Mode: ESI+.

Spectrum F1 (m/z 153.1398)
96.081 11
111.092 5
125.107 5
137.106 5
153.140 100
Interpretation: The ion is C9H17N2+. (p = 1.00). Retention 715 s.
Annotated peaks: m/z 96.081 C6H10N+ (C3H7N lost); m/z 111.092 C6H11N2+ (C3H6 lost); m/z 125.107 C7H13N2+ (C2H4 lost); m/z 137.106 C8H13N2+ (CH4 lost); m/z 153.140 precursor

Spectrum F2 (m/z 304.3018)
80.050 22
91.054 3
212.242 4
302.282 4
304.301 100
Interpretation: The ion is C21H38N+. (p = 0.92). Retention 730 s.
Annotated peaks: m/z 80.050 C5H6N+; m/z 91.054 C7H7+; m/z 304.301 precursor

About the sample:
MS platform: impact
Study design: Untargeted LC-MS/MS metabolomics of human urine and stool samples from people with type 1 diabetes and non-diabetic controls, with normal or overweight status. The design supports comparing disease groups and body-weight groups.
This injection: run type: blank; method: C18 RP-UHPLC, positive mode, Bruker Maxis Impact
Dataset: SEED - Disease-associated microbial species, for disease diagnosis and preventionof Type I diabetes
